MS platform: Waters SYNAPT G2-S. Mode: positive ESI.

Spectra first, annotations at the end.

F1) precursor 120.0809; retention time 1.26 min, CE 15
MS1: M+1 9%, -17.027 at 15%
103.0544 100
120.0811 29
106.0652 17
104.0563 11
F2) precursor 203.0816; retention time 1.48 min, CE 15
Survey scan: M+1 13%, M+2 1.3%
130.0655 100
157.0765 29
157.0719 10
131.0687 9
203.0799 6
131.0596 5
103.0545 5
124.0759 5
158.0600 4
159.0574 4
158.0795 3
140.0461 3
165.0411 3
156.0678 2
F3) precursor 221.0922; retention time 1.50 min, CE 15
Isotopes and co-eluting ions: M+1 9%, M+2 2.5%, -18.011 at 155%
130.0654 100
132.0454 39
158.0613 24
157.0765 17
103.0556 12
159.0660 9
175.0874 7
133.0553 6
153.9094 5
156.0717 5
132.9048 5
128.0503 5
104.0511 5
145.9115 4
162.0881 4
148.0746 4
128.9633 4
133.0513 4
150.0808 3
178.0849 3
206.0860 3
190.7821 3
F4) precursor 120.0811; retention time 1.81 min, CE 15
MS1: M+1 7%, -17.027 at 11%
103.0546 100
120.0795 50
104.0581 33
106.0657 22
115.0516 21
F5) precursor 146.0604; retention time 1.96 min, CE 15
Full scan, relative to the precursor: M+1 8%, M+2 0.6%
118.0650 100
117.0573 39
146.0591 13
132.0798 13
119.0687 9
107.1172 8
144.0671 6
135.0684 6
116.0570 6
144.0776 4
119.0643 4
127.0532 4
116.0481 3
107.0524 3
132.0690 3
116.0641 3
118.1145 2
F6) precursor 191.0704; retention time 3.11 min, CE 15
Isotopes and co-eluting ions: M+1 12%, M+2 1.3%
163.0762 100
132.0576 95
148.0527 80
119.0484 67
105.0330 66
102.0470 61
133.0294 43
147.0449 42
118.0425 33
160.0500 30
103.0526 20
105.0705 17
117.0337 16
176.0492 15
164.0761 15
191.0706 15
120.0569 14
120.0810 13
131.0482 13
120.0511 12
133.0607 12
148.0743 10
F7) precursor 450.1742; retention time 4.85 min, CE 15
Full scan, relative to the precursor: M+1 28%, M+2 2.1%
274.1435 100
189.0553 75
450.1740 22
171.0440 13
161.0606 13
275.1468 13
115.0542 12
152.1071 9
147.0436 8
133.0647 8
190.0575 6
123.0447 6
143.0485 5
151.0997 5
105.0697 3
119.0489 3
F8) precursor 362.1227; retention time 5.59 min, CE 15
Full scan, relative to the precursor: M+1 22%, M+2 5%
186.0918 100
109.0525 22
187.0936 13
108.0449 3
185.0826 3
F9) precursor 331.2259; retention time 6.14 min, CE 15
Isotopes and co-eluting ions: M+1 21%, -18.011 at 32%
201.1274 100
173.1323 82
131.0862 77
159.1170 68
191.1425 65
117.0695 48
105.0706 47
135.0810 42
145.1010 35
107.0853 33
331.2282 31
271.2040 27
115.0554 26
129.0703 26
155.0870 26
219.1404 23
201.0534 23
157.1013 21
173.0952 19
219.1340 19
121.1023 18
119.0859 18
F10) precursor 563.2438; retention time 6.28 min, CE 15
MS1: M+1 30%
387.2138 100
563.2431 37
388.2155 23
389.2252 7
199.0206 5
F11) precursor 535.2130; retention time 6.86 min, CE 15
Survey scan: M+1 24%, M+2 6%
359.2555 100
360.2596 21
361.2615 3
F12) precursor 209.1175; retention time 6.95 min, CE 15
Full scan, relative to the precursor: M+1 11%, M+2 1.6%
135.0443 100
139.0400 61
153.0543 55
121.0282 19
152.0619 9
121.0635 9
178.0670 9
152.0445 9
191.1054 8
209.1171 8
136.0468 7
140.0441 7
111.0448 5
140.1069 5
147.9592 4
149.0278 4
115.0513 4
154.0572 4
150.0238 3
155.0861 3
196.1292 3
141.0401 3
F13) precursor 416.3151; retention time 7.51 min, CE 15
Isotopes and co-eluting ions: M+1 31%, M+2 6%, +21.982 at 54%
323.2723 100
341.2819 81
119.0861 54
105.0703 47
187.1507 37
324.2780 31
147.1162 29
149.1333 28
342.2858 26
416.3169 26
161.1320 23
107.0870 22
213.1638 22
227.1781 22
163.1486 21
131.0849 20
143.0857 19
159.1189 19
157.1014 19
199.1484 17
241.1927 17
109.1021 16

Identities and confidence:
F1 (120.0809): Peaks explained: 106.0652 C7H8N+, 103.0544 C8H7+. The ion is C8H10N+.
F2 (203.0816): C11H11N2O2+; most likely C11H10N2O2 as [M+H]+. No structure assigned.
F3 (221.0922): Main product ions: 158.0613 C10H8NO+, 157.0765 C10H9N2+, 132.0454 C8H6NO+, 130.0654 C9H8N+. C11H13N2O3+; most likely C11H12N2O3 as [M+H]+. No structure assigned. Likely class: Indoles and derivatives.
Structure candidates for C11H12N2O3 [M+H]+, most likely first: Oxindolylalanine, NC(CC1C(=O)Nc2ccccc21)C(=O)O (0.39) | 2-amino-3-(3-hydroxyindol-3-yl)propanoic acid, NC(CC1(O)C=Nc2ccccc21)C(=O)O (0.05) | 2-(3-amino-2-oxo-3,4-dihydro-1H-quinolin-4-yl)acetic acid, NC1C(=O)Nc2ccccc2C1CC(=O)O (0.04) | NC1CC2(O)C(O)c3ccccc3N2C1=O (in silico) (0.03) | none of these (0.49)
F4 (120.0811): The ion is C8H10N+.
F5 (146.0604): The ion is C9H8NO+. May be an in-source fragment.
F6 (191.0704): Precursor ion composition C11H11O3+; no structure assigned.
F7 (450.1742): C22H28NO9+; most likely C22H27NO9 as [M+H]+. No structure assigned. Likely class: Organooxygen compounds.
Structure candidates for C22H27NO9 [M+H]+, most likely first: O=C(O)C1OC(Oc2cc(C=CC=CC(=O)N3CCCCC3)ccc2O)C(O)C(O)C1O (0.17) | O=C(O)C1OC(Oc2ccc(C=CC=CC(=O)N3CCCCC3)cc2O)C(O)C(O)C1O (in silico) (0.06) | none of these (0.77)
F8 (362.1227): C18H20NO7+; most likely C18H19NO7 as [M+H]+. No structure assigned. Likely class: Organooxygen compounds.
Structure candidates for C18H19NO7 [M+H]+, most likely first: O=C(O)C1OC(Oc2ccc(Nc3ccccc3)cc2)C(O)C(O)C1O (in silico) (0.19) | none of these (0.81)
F9 (331.2259): The ion is C21H31O3+.
F10 (563.2438): C27H40NaO11+; most likely C27H40O11 as [M+Na]+. No structure assigned.
Structure candidates for C27H40O11 [M+Na]+, most likely first: Tetrahydroaldosterone-3-glucuronide, CC12CCC(OC3OC(C(=O)O)C(O)C(O)C3O)CC1CCC1C2C2CC3(C(O)O2)C(C(=O)CO)CCC13 (0.16) | CC12CCC(O)CC1CCC1C2C(=O)CC2(C)C1CCC2(O)C(=O)COC1OC(C(=O)O)C(O)C(O)C1O (0.12) | none of these (0.72)
F11 (535.2130): No annotation.
F12 (209.1175): Main product ions: 153.0543 C8H9O3+, 139.0400 C7H7O3+, 135.0443 C8H7O2+. The ion is C12H17O3+.
F13 (416.3151): The ion is C26H42NO3+. Likely class: Steroids and steroid derivatives.
